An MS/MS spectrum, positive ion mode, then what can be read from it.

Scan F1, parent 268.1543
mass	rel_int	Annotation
74.0970	336	C4H12N+
204.1014	30
208.1328	51	C12H18NO2+
220.8875	57
222.0750	42
222.1497	32	C13H20NO2+
250.0703	49
250.1066	81
250.1444	33	C14H20NO3+
268.1537	999	precursor
Call: Composition C14H22NO4+; not identified further. Eluted at 85 s.

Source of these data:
Source given for the study: environmental samples
MS platform: Q Exactive
Run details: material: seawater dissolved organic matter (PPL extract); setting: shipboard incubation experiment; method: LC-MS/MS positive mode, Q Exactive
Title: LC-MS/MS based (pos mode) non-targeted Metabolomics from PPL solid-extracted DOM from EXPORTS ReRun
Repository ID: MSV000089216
